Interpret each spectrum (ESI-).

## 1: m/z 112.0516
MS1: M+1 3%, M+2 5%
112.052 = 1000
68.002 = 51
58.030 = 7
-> Likely formula C4H7N3O ([M-H]-, ion C4H6N3O-). (p = 0.96). Retention 321 s. Collision energy 40.
Annotated peaks: 58.030 = C2H4NO- | 68.002 = C2N2O-• | 112.052 = precursor

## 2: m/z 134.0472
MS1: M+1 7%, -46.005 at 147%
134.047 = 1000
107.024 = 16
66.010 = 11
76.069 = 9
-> The ion is C5H4N5-. (p = 0.99). Retention 321 s. Collision energy 10.

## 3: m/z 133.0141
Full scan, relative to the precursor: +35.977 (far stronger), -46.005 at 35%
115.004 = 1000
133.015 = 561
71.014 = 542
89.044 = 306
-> The ion is C4H5O5-. (p = 1.00). Retention 326 s. Collision energy 40.
Annotated peaks: 71.014 = C3H3O2- | 115.004 = C4H3O4- | 133.015 = precursor

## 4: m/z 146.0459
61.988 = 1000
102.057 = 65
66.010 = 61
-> The ion is C5H8NO4-. (p = 1.00). Retention 327 s. Collision energy 50.
Annotated peaks: 102.057 = C4H8NO2-

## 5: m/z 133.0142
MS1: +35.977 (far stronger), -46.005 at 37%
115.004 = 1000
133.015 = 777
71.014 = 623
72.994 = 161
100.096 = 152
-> The ion is C4H5O5-. (p = 1.00). Retention 331 s. Collision energy 40.
Annotated peaks: 71.014 = C3H3O2- | 72.994 = C2HO3- | 115.004 = C4H3O4- | 133.015 = precursor

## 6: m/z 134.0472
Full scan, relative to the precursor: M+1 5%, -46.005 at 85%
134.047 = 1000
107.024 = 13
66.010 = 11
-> The ion is C5H4N5-. (p = 1.00). Retention 332 s. Collision energy 10.

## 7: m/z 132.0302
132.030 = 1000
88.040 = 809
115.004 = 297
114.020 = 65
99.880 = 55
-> [M-H]- of C4H7NO4: Aspartic acid, NC(CC(=O)O)C(=O)O. (p = 0.96). Retention 332 s. Collision energy 20.
Annotated peaks: 88.040 = C3H6NO2- | 114.020 = C4H4NO3- | 115.004 = C4H3O4- | 132.030 = precursor
Candidates for C4H7NO4 [M-H]-, with the chance of each: Aspartic acid, NC(CC(=O)O)C(=O)O (96%) | none of these (4%)

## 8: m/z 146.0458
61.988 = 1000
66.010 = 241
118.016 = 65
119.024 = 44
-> The ion is C5H8NO4-. (p = 1.00). Retention 333 s. Collision energy 50.

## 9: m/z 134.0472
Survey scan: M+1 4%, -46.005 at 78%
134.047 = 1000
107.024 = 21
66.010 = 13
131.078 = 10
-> The ion is C5H4N5-. (p = 0.99). Retention 337 s. Collision energy 10.

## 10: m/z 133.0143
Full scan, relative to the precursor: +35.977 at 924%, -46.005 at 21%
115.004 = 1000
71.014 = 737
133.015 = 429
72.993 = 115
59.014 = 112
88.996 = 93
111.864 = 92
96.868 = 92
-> The ion is C4H5O5-. (p = 1.00). Retention 342 s. Collision energy 40.
Annotated peaks: 59.014 = C2H3O2- | 71.014 = C3H3O2- | 72.993 = C2HO3- | 115.004 = C4H3O4- | 133.015 = precursor

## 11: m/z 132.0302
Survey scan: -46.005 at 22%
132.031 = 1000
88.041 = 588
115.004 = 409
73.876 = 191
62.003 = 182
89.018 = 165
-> The ion is C4H6NO4-. Class: Carboxylic acids and derivatives. (p = 1.00). Retention 342 s. Collision energy 20.
Annotated peaks: 88.041 = C3H6NO2- | 115.004 = C4H3O4- | 132.031 = precursor

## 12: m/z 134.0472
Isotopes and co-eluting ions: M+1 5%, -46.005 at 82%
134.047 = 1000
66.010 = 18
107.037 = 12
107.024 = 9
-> The ion is C5H4N5-. (p = 1.00). Retention 342 s. Collision energy 10.
Annotated peaks: 107.037 = C4H3N4- | 134.047 = precursor

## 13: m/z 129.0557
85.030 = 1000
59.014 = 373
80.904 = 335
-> Likely formula C6H10O3 ([M-H]-, ion C6H9O3-). (p = 0.93). Retention 344 s. Collision energy 30.
Annotated peaks: 59.014 = C2H3O2- | 85.030 = C4H5O2-
Candidates for C6H10O3 [M-H]-, with the chance of each: 2-Oxohexanoic acid, CCCCC(=O)C(=O)O (32%) | 6-methyl-3,6-dihydro-2H-pyran-2,3-diol, CC1C=CC(O)C(O)O1 (4%) | (Hydroxyethyl)methacrylate, C=C(C)C(=O)OCCO (3%) | none of these (61%)

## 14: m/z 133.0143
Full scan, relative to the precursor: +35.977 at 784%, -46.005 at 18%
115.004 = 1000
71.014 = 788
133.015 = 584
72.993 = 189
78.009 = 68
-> The ion is C4H5O5-. (p = 1.00). Retention 347 s. Collision energy 40.
Annotated peaks: 71.014 = C3H3O2- | 72.993 = C2HO3- | 115.004 = C4H3O4- | 133.015 = precursor

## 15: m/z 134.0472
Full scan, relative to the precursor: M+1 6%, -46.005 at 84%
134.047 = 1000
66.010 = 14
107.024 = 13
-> The ion is C5H4N5-. (p = 1.00). Retention 348 s. Collision energy 10.

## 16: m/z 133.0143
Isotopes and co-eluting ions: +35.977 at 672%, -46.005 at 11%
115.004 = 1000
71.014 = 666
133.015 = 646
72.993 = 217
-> The ion is C4H5O5-. Class: Hydroxy acids and derivatives. (p = 1.00). Retention 352 s. Collision energy 40.
Annotated peaks: 71.014 = C3H3O2- | 72.993 = C2HO3- | 115.004 = C4H3O4- | 133.015 = precursor

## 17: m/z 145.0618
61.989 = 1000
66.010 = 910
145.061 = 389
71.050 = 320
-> The ion is C5H9N2O3-. (p = 0.99). Retention 356 s. Collision energy 30.
Annotated peaks: 71.050 = C4H7O- | 145.061 = precursor

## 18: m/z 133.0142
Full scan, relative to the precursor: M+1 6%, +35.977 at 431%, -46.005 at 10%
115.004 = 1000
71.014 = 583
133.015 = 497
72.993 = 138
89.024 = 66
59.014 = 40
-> The ion is C4H5O5-. (p = 1.00). Retention 358 s. Collision energy 40.
Annotated peaks: 59.014 = C2H3O2- | 71.014 = C3H3O2- | 72.993 = C2HO3- | 89.024 = C3H5O3- | 115.004 = C4H3O4- | 133.015 = precursor

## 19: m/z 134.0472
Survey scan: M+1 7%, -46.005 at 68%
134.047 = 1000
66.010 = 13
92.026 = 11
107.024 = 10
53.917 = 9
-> The ion is C5H4N5-. (p = 1.00). Retention 358 s. Collision energy 10.
Annotated peaks: 92.026 = C4H2N3- | 134.047 = precursor

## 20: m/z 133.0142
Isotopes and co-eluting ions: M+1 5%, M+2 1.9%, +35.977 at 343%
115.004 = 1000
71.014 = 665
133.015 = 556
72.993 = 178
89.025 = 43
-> The ion is C4H5O5-. Class: Hydroxy acids and derivatives. (p = 1.00). Retention 363 s. Collision energy 40.
Annotated peaks: 71.014 = C3H3O2- | 72.993 = C2HO3- | 89.025 = C3H5O3- | 115.004 = C4H3O4- | 133.015 = precursor

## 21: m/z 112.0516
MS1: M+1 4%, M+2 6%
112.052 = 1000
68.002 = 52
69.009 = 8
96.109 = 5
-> Likely formula C4H7N3O ([M-H]-, ion C4H6N3O-). (p = 0.94). Retention 364 s. Collision energy 40.
Annotated peaks: 68.002 = C2N2O-• | 69.009 = C2HN2O- | 112.052 = precursor

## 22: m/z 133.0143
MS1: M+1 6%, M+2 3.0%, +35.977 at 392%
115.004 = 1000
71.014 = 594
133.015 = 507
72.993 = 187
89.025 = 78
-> The ion is C4H5O5-. Class: Hydroxy acids and derivatives. (p = 1.00). Retention 370 s. Collision energy 40.
Annotated peaks: 71.014 = C3H3O2- | 72.993 = C2HO3- | 89.025 = C3H5O3- | 115.004 = C4H3O4- | 133.015 = precursor

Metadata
Instrument: Thermo Orbitrap Exploris 120
Preparation in this study: 25 mg colon homogenized in 80% methanol, extracted at -20°C, dried, reconstituted; HILIC (Atlantis BEH Z-HILIC) LC-MS on Orbitrap Exploris 120, negative ESI, m/z 70-1050; pooled QC.
Method: QC scan range m/z 70-1050
Run type: pooled QC
Run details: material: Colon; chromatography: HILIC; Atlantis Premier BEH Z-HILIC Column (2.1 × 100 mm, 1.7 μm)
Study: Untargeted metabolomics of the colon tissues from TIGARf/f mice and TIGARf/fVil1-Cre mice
